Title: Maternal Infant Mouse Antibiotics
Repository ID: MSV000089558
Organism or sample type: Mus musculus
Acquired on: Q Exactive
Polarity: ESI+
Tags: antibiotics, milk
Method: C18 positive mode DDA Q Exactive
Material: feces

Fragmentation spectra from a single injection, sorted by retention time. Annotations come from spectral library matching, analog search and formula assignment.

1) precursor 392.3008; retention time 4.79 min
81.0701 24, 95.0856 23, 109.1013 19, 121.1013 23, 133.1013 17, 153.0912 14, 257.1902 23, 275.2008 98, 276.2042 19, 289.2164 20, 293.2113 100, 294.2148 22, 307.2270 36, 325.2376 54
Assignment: C20H42NO6+; most likely C20H38O6 as [M+NH4]+. No structure assigned. Likely class: Fatty Acyls.
Structure candidates for C20H38O6 [M+NH4]+, most likely first: Dimethyl (+/-)-phloionate, COC(=O)CCCCCCCC(O)C(O)CCCCCCCC(=O)OC: 20%; other: 80%
Peaks: 81.0701: C6H9+; 95.0856: C7H11+; 109.1013: C8H13+; 133.1013: C10H13+; 153.0912: C9H13O2+; 275.2008: C18H27O2+; 289.2164: C19H29O2+; 293.2113: C18H29O3+; 307.2270: C19H31O3+; 325.2376: C19H33O4+

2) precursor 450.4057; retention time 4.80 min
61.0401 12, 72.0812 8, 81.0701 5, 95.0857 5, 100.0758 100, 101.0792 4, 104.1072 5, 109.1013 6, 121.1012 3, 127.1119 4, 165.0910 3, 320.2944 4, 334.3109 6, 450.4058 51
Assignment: C27H52N3O2+; most likely C27H51N3O2 as [M+H]+. No structure assigned. Likely class: Carboxylic acids and derivatives.
Structure candidates for C27H51N3O2 [M+H]+, most likely first: CCCCCC=CCC=CCCCCCCCC(=O)NCCCCNCCCNC(C)=O (in silico): 15%; other: 85%
Peaks: 72.0812: C4H10N+; 81.0701: C6H9+; 95.0857: C7H11+; 100.0758: C5H10NO+; 104.1072: C5H14NO+; 109.1013: C8H13+; 320.2944: C21H38NO+; 334.3109: C22H40NO+; 450.4058: C27H52N3O2+ precursor

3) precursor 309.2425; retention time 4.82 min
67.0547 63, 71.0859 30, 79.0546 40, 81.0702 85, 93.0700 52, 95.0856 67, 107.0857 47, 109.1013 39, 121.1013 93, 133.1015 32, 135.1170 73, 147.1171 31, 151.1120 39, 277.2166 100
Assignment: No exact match. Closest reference: FA 18:1;O methyl ester ([M+H-H2O]+ 295.2632), shifted by +13.9793 (+O -H2). That gives C19H33O3+. Likely change: CH2 oxidized to a carbonyl. The link is tentative.
Peaks: 67.0547: C5H7+; 71.0859: C5H11+; 79.0546: C6H7+; 81.0702: C6H9+; 93.0700: C7H9+; 95.0856: C7H11+; 107.0857: C8H11+; 109.1013: C8H13+; 133.1015: C10H13+; 135.1170: C10H15+; 147.1171: C11H15+; 151.1120: C10H15O+; 277.2166: C18H29O2+

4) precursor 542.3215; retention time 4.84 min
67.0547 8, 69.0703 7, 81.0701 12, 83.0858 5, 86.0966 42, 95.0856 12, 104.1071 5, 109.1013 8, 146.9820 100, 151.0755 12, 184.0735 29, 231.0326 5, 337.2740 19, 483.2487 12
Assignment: C26H50NNaO7P+; most likely C26H50NO7P as [M+Na]+. No structure assigned. Likely class: Glycerophospholipids.
Peaks: 67.0547: C5H7+; 69.0703: C5H9+; 81.0701: C6H9+; 83.0858: C6H11+; 86.0966: C5H12N+; 95.0856: C7H11+; 104.1071: C5H14NO+; 109.1013: C8H13+; 146.9820: C2H5NaO4P+; 151.0755: C9H11O2+; 337.2740: C21H37O3+; 483.2487: C23H41NaO7P+

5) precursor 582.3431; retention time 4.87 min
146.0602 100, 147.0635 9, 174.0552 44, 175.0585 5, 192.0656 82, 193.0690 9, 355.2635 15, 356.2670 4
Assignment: C34H48NO7+; most likely C34H47NO7 as [M+H]+. No structure assigned. Likely class: Steroids and steroid derivatives.
Structure candidates for C34H47NO7 [M+H]+, most likely first: CC(CCC(=O)O)C1CCC2C3C(O)CC4CC(OC(=O)CC5C(=O)Nc6ccccc65)CCC4(C)C3CC(O)C12C (in silico): 17%; other: 83%
Peaks: 146.0602: C9H8NO+; 174.0552: C10H8NO2+; 192.0656: C10H10NO3+; 355.2635: C24H35O2+

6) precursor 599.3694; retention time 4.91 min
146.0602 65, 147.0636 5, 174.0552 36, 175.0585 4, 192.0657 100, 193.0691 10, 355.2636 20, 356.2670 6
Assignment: C34H51N2O7+; most likely C34H47NO7 as [M+NH4]+. No structure assigned. Likely class: Steroids and steroid derivatives.
Structure candidates for C34H47NO7 [M+NH4]+, most likely first: CC(CCC(=O)O)C1CCC2C3C(O)CC4CC(OC(=O)CC5C(=O)Nc6ccccc65)CCC4(C)C3CC(O)C12C (in silico): 15%; other: 85%
Peaks: 146.0602: C9H8NO+; 174.0552: C10H8NO2+; 192.0657: C10H10NO3+; 355.2636: C24H35O2+

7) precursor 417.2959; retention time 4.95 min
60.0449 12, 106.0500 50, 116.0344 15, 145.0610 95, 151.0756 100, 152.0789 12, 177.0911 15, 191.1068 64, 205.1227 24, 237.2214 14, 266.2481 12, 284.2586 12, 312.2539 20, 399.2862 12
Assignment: C21H41N2O6+; most likely C21H40N2O6 as [M+H]+. No structure assigned.
Structure candidates for C21H40N2O6 [M+H]+, most likely first: CCCCCCCCCCCCCC(O)CC(=O)NCC(=O)NC(CO)C(=O)O (in silico): 13%; CC(C)CCCCCCCCCCC(O)CC(=O)NCC(=O)NC(CO)C(=O)O (in silico): 6%; other: 81%
Peaks: 60.0449: C2H6NO+; 106.0500: C3H8NO3+; 116.0344: C4H6NO3+; 145.0610: C5H9N2O3+; 151.0756: C9H11O2+; 177.0911: C11H13O2+; 191.1068: C12H15O2+; 205.1227: C13H17O2+; 237.2214: C16H29O+; 266.2481: C17H32NO+; 284.2586: C17H34NO2+; 312.2539: C18H34NO3+; 399.2862: C21H39N2O5+

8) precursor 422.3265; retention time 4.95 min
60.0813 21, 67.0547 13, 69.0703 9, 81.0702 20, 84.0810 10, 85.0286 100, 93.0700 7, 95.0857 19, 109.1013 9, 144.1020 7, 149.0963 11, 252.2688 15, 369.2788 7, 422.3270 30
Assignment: The ion is C25H44NO4+. Likely class: Fatty Acyls.
Peaks: 60.0813: C3H10N+; 67.0547: C5H7+; 69.0703: C5H9+; 81.0702: C6H9+; 84.0810: C5H10N+; 85.0286: C4H5O2+; 93.0700: C7H9+; 95.0857: C7H11+; 109.1013: C8H13+; 144.1020: C7H14NO2+; 149.0963: C10H13O+; 252.2688: C17H34N+; 369.2788: C25H37O2+; 422.3270: C25H44NO4+ precursor

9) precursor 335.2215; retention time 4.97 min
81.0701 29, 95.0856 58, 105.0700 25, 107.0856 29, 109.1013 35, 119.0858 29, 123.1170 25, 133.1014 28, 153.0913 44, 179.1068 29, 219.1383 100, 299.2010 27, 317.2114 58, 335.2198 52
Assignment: Unknown.

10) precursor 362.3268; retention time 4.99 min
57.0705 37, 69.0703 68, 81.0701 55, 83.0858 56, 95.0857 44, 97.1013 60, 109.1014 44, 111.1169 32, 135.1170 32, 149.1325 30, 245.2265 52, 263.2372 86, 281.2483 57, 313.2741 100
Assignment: C20H44NO4+; most likely C20H40O4 as [M+NH4]+. No structure assigned. Likely class: Fatty Acyls.
Structure candidates for C20H40O4 [M+NH4]+, most likely first: 9,10-dimethoxyoctadecanoic acid, CCCCCCCCC(OC)C(CCCCCCCC(=O)O)OC: 8%; 10,12-dimethoxyoctadecanoic acid, CCCCCCC(CC(CCCCCCCCC(=O)O)OC)OC: 5%; other: 87%
Peaks: 57.0705: C4H9+; 69.0703: C5H9+; 81.0701: C6H9+; 83.0858: C6H11+; 95.0857: C7H11+; 97.1013: C7H13+; 109.1014: C8H13+; 111.1169: C8H15+; 135.1170: C10H15+; 149.1325: C11H17+; 245.2265: C18H29+; 263.2372: C18H31O+; 281.2483: C18H33O2+; 313.2741: C19H37O3+

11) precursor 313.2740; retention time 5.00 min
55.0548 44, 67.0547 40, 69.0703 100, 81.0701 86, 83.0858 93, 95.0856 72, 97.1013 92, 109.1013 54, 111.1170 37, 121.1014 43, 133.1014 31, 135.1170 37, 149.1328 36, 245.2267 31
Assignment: The ion is C19H37O3+. Likely class: Fatty Acyls. Possibly formed in the source. Possibly an in-source product of 10.
Peaks: 55.0548: C4H7+; 67.0547: C5H7+; 69.0703: C5H9+; 81.0701: C6H9+; 83.0858: C6H11+; 95.0856: C7H11+; 97.1013: C7H13+; 109.1013: C8H13+; 111.1170: C8H15+; 133.1014: C10H13+; 135.1170: C10H15+; 149.1328: C11H17+; 245.2267: C18H29+

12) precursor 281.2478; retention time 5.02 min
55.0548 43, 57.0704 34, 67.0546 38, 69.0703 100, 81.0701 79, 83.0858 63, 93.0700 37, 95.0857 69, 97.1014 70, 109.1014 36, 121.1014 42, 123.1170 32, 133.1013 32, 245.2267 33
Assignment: The ion is C18H33O2+. Likely class: Fatty Acyls.
Peaks: 55.0548: C4H7+; 57.0704: C4H9+; 67.0546: C5H7+; 69.0703: C5H9+; 81.0701: C6H9+; 83.0858: C6H11+; 93.0700: C7H9+; 95.0857: C7H11+; 97.1014: C7H13+; 109.1014: C8H13+; 123.1170: C9H15+; 133.1013: C10H13+; 245.2267: C18H29+

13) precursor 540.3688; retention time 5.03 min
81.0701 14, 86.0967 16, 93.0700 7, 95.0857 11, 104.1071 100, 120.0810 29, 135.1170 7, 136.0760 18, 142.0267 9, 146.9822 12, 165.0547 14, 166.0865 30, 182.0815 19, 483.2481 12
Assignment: [M+H]+ of C33H49NO5: Phenylalanine conjugated chenodeoxycholic acid, CC(CCC(=O)NC(Cc1ccccc1)C(=O)O)C1CCC2C3C(O)CC4CC(O)CCC4(C)C3CCC12C, or an isomer much like it. Likely class: Steroids and steroid derivatives.
Structure candidates for C33H49NO5 [M+H]+, most likely first: Phe-DCA, CC(CCC(=O)NC(Cc1ccccc1)C(=O)O)C1CCC2C3CCC4CC(O)CCC4(C)C3CC(O)C12C: 9%; Phenylalanine conjugated chenodeoxycholic acid, CC(CCC(=O)NC(Cc1ccccc1)C(=O)O)C1CCC2C3C(O)CC4CC(O)CCC4(C)C3CCC12C: 7%; other: 84%
Peaks: 81.0701: C6H9+; 86.0967: C5H12N+; 93.0700: C7H9+; 95.0857: C7H11+; 104.1071: C5H14NO+; 120.0810: C8H10N+; 135.1170: C10H15+; 136.0760: C8H10NO+; 165.0547: C9H9O3+; 166.0865: C9H12NO2+; 182.0815: C9H12NO3+

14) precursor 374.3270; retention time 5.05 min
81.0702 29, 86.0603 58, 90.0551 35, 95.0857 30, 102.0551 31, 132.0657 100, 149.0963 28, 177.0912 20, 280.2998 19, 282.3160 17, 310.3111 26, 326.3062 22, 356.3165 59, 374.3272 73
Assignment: C21H44NO4+; most likely C21H43NO4 as [M+H]+. No structure assigned.
Structure candidates for C21H43NO4 [M+H]+, most likely first: CCCCCCCCCCCCCCCC(O)C(CO)NC(C)C(=O)O (in silico): 20%; other: 80%
Peaks: 81.0702: C6H9+; 86.0603: C4H8NO+; 90.0551: C3H8NO2+; 95.0857: C7H11+; 102.0551: C4H8NO2+; 132.0657: C5H10NO3+; 149.0963: C10H13O+; 280.2998: C19H38N+; 282.3160: C19H40N+; 310.3111: C20H40NO+; 326.3062: C20H40NO2+; 356.3165: C21H42NO3+; 374.3272: C21H44NO4+ precursor

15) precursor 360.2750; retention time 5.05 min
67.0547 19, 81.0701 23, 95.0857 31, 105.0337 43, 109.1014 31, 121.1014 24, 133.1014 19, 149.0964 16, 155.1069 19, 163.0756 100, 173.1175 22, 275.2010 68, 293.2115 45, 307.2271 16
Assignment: C19H38NO5+; most likely C19H34O5 as [M+NH4]+. No structure assigned.
Peaks: 67.0547: C5H7+; 81.0701: C6H9+; 95.0857: C7H11+; 105.0337: C7H5O+; 109.1014: C8H13+; 133.1014: C10H13+; 149.0964: C10H13O+; 155.1069: C9H15O2+; 163.0756: C10H11O2+; 173.1175: C9H17O3+; 275.2010: C18H27O2+; 293.2115: C18H29O3+; 307.2271: C19H31O3+

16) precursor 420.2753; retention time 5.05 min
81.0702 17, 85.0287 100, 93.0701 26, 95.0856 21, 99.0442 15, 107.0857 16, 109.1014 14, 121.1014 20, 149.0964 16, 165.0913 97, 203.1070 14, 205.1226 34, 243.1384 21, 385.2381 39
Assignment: The ion is C24H38NO5+. Likely class: Prenol lipids.
Peaks: 81.0702: C6H9+; 85.0287: C4H5O2+; 93.0701: C7H9+; 95.0856: C7H11+; 99.0442: C5H7O2+; 107.0857: C8H11+; 109.1014: C8H13+; 149.0964: C10H13O+; 165.0913: C10H13O2+; 203.1070: C13H15O2+; 205.1226: C13H17O2+; 243.1384: C16H19O2+; 385.2381: C24H33O4+

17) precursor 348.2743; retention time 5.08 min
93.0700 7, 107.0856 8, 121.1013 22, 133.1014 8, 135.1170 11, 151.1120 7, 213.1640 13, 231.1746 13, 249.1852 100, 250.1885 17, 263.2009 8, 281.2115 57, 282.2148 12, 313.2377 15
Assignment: C18H38NO5+; most likely C18H34O5 as [M+NH4]+. No structure assigned. Likely class: Fatty Acyls.
Structure candidates for C18H34O5 [M+NH4]+, most likely first: COC(=O)CCCCCCCC(O)CCCCCCC(=O)OC (in silico): 11%; COC(=O)CCCCCCCCC(O)CCCCCC(=O)OC (in silico): 3%; other: 86%
Peaks: 93.0700: C7H9+; 107.0856: C8H11+; 133.1014: C10H13+; 135.1170: C10H15+; 151.1120: C10H15O+; 231.1746: C16H23O+; 249.1852: C16H25O2+; 263.2009: C17H27O2+; 281.2115: C17H29O3+; 313.2377: C18H33O4+

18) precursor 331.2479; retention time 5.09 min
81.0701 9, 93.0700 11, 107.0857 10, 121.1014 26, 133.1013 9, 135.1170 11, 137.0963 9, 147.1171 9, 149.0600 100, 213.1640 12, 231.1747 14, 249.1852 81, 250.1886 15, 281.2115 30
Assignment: C18H35O5+; most likely C18H34O5 as [M+H]+. No structure assigned. Likely class: Fatty Acyls.
Structure candidates for C18H34O5 [M+H]+, most likely first: COC(=O)CCCCCCCC(O)CCCCCCC(=O)OC (in silico): 13%; other: 87%
Peaks: 81.0701: C6H9+; 93.0700: C7H9+; 107.0857: C8H11+; 133.1013: C10H13+; 135.1170: C10H15+; 137.0963: C9H13O+; 147.1171: C11H15+; 149.0600: C9H9O2+; 213.1640: C16H21+; 231.1747: C16H23O+; 249.1852: C16H25O2+; 281.2115: C17H29O3+

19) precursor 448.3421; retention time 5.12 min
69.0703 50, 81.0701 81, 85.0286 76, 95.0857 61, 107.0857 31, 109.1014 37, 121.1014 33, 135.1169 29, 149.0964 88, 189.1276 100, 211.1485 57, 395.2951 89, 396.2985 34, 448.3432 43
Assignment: The ion is C27H46NO4+.
Peaks: 69.0703: C5H9+; 81.0701: C6H9+; 85.0286: C4H5O2+; 95.0857: C7H11+; 107.0857: C8H11+; 109.1014: C8H13+; 135.1169: C10H15+; 149.0964: C10H13O+; 189.1276: C13H17O+; 211.1485: C16H19+; 395.2951: C27H39O2+; 448.3432: C27H46NO4+ precursor

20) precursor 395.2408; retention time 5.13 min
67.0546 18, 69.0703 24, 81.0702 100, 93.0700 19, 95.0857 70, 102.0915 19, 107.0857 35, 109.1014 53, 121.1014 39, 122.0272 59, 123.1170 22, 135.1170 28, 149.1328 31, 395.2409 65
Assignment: The ion is C20H36NaO6+. This ion alone may not settle the call.
Peaks: 67.0546: C5H7+; 69.0703: C5H9+; 81.0702: C6H9+; 93.0700: C7H9+; 95.0857: C7H11+; 107.0857: C8H11+; 109.1014: C8H13+; 123.1170: C9H15+; 135.1170: C10H15+; 149.1328: C11H17+; 395.2409: C20H36NaO6+ precursor

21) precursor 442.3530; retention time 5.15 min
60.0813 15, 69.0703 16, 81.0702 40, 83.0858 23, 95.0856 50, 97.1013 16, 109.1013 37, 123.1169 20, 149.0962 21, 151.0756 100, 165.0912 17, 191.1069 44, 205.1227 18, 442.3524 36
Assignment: The ion is C25H48NO5+.
Peaks: 60.0813: C3H10N+; 69.0703: C5H9+; 81.0702: C6H9+; 83.0858: C6H11+; 95.0856: C7H11+; 97.1013: C7H13+; 109.1013: C8H13+; 123.1169: C9H15+; 149.0962: C10H13O+; 151.0756: C9H11O2+; 165.0912: C10H13O2+; 191.1069: C12H15O2+; 205.1227: C13H17O2+; 442.3524: C25H48NO5+ precursor

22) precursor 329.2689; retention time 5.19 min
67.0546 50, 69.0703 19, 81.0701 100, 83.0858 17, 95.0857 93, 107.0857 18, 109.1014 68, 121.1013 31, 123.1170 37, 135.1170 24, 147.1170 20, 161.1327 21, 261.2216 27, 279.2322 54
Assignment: C19H37O4+; most likely C19H36O4 as [M+H]+. No structure assigned.
Peaks: 67.0546: C5H7+; 69.0703: C5H9+; 81.0701: C6H9+; 83.0858: C6H11+; 95.0857: C7H11+; 107.0857: C8H11+; 109.1014: C8H13+; 123.1170: C9H15+; 135.1170: C10H15+; 147.1170: C11H15+; 161.1327: C12H17+; 261.2216: C18H29O+; 279.2322: C18H31O2+

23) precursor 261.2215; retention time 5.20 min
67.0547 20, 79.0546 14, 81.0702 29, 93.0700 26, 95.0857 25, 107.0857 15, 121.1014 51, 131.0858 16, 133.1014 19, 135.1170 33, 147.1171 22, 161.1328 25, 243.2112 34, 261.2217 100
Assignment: The ion is C18H29O+. Possibly an in-source product of 22.
Peaks: 67.0547: C5H7+; 79.0546: C6H7+; 81.0702: C6H9+; 93.0700: C7H9+; 95.0857: C7H11+; 107.0857: C8H11+; 131.0858: C10H11+; 133.1014: C10H13+; 135.1170: C10H15+; 147.1171: C11H15+; 161.1328: C12H17+; 243.2112: C18H27+; 261.2217: C18H29O+ precursor

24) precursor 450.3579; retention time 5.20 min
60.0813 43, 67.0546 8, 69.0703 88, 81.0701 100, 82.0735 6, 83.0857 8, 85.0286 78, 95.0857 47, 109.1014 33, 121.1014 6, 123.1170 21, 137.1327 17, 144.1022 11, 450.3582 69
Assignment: The ion is C27H48NO4+.
Peaks: 60.0813: C3H10N+; 67.0546: C5H7+; 69.0703: C5H9+; 81.0701: C6H9+; 83.0857: C6H11+; 85.0286: C4H5O2+; 95.0857: C7H11+; 109.1014: C8H13+; 123.1170: C9H15+; 137.1327: C10H17+; 144.1022: C7H14NO2+; 450.3582: C27H48NO4+ precursor

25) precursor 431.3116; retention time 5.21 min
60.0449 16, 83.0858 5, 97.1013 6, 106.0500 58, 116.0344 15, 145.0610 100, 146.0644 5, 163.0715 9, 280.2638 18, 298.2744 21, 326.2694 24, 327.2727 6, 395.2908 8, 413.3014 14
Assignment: C22H43N2O6+; most likely C22H42N2O6 as [M+H]+. No structure assigned. Likely class: Carboxylic acids and derivatives.
Structure candidates for C22H42N2O6 [M+H]+, most likely first: N-3-hydroxy-13-methyl-hexadecanoyl glycyl-serine, CC(C)CCCCCCCCCCCC(O)CC(=O)NCC(=O)NC(CO)C(=O)O: 30%; CCCCCCCCCCCCCCC(O)CC(=O)NCC(=O)NC(CO)C(=O)O (in silico): 3%; CCCC(C)CCCCCCCCCC(O)CC(=O)NCC(=O)NC(CO)C(=O)O: 3%; other: 64%
Peaks: 60.0449: C2H6NO+; 83.0858: C6H11+; 97.1013: C7H13+; 106.0500: C3H8NO3+; 116.0344: C4H6NO3+; 145.0610: C5H9N2O3+; 163.0715: C5H11N2O4+; 280.2638: C18H34NO+; 298.2744: C18H36NO2+; 326.2694: C19H36NO3+; 395.2908: C22H39N2O4+; 413.3014: C22H41N2O5+

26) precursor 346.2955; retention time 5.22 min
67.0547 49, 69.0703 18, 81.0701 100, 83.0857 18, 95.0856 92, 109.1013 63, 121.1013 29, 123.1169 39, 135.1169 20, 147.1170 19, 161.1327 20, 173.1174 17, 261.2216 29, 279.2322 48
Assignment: C19H40NO4+; most likely C19H36O4 as [M+NH4]+. No structure assigned.
Peaks: 67.0547: C5H7+; 69.0703: C5H9+; 81.0701: C6H9+; 83.0857: C6H11+; 95.0856: C7H11+; 109.1013: C8H13+; 123.1169: C9H15+; 135.1169: C10H15+; 147.1170: C11H15+; 161.1327: C12H17+; 173.1174: C9H17O3+; 261.2216: C18H29O+; 279.2322: C18H31O2+

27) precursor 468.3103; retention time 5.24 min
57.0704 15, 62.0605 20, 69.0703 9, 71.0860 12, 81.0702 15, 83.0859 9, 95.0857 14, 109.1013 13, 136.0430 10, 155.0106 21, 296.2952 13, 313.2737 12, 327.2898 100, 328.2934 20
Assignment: Lipid: LPE 17:0 (C22H46NO7P, [M+H]+).
Peaks: 57.0704: C4H9+; 62.0605: C2H8NO+; 69.0703: C5H9+; 71.0860: C5H11+; 81.0702: C6H9+; 83.0859: C6H11+; 95.0857: C7H11+; 109.1013: C8H13+; 155.0106: C3H8O5P+; 296.2952: C19H38NO+; 313.2737: C19H37O3+; 327.2898: C20H39O3+

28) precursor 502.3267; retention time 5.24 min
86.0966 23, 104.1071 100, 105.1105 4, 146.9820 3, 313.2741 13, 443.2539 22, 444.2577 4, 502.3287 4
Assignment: C24H50NO6P, seen as [M+Na]+: LPC O-16:1. Belongs to ether lysophosphatidylcholine.
Peaks: 86.0966: C5H12N+; 104.1071: C5H14NO+; 146.9820: C2H5NaO4P+; 443.2539: C21H41NaO6P+; 502.3287: C24H50NNaO6P+ precursor

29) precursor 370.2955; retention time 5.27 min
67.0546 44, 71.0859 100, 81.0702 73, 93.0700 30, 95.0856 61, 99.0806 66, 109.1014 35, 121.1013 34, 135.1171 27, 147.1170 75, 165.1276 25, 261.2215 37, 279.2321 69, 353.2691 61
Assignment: C21H40NO4+; most likely C21H36O4 as [M+NH4]+. No structure assigned.
Structure candidates for C21H36O4 [M+NH4]+, most likely first: CCCCCC1OC1CC=CCCCCCCCC(=O)OCC1CO1 (in silico): 9%; other: 91%
Peaks: 67.0546: C5H7+; 71.0859: C5H11+; 81.0702: C6H9+; 93.0700: C7H9+; 95.0856: C7H11+; 99.0806: C6H11O+; 109.1014: C8H13+; 135.1171: C10H15+; 147.1170: C11H15+; 165.1276: C11H17O+; 261.2215: C18H29O+; 279.2321: C18H31O2+; 353.2691: C21H37O4+

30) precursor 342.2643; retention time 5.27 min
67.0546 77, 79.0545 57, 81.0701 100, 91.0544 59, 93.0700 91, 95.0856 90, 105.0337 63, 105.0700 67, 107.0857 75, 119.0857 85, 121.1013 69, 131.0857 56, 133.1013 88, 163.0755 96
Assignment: C19H36NO4+; most likely C19H32O4 as [M+NH4]+. No structure assigned.
Peaks: 67.0546: C5H7+; 79.0545: C6H7+; 81.0701: C6H9+; 91.0544: C7H7+; 93.0700: C7H9+; 95.0856: C7H11+; 105.0337: C7H5O+; 105.0700: C8H9+; 107.0857: C8H11+; 119.0857: C9H11+; 131.0857: C10H11+; 133.1013: C10H13+; 163.0755: C10H11O2+

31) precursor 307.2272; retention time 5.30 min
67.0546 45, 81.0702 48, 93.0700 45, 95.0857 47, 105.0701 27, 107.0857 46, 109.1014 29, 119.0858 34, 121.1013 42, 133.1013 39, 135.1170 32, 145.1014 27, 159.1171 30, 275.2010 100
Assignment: The ion is C19H31O3+.
Peaks: 67.0546: C5H7+; 81.0702: C6H9+; 93.0700: C7H9+; 95.0857: C7H11+; 105.0701: C8H9+; 107.0857: C8H11+; 109.1014: C8H13+; 119.0858: C9H11+; 133.1013: C10H13+; 135.1170: C10H15+; 145.1014: C11H13+; 159.1171: C12H15+; 275.2010: C18H27O2+

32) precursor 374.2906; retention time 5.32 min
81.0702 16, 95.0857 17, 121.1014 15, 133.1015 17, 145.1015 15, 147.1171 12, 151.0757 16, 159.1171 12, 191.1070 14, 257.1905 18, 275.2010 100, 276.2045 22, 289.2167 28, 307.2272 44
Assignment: C20H40NO5+; most likely C20H36O5 as [M+NH4]+. No structure assigned. Likely class: Fatty Acyls.
Peaks: 81.0702: C6H9+; 95.0857: C7H11+; 133.1015: C10H13+; 145.1015: C11H13+; 147.1171: C11H15+; 151.0757: C9H11O2+; 159.1171: C12H15+; 191.1070: C12H15O2+; 257.1905: C18H25O+; 275.2010: C18H27O2+; 289.2167: C19H29O2+; 307.2272: C19H31O3+

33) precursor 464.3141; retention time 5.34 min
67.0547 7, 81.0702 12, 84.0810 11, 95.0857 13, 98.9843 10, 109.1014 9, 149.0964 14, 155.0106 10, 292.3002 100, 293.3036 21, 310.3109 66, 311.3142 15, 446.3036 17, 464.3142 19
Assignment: C23H47NO6P+; most likely C23H46NO6P as [M+H]+. No structure assigned. Likely class: Glycerophospholipids.
Structure candidates for C23H46NO6P [M+H]+, most likely first: CCCCCC=CCC=CCCCCCCCCNCCOP(=O)(O)OCC(O)CO (in silico): 13%; other: 87%
Peaks: 67.0547: C5H7+; 81.0702: C6H9+; 84.0810: C5H10N+; 95.0857: C7H11+; 98.9843: H4O4P+; 109.1014: C8H13+; 149.0964: C10H13O+; 155.0106: C3H8O5P+; 292.3002: C20H38N+; 310.3109: C20H40NO+; 446.3036: C23H45NO5P+; 464.3142: C23H47NO6P+ precursor
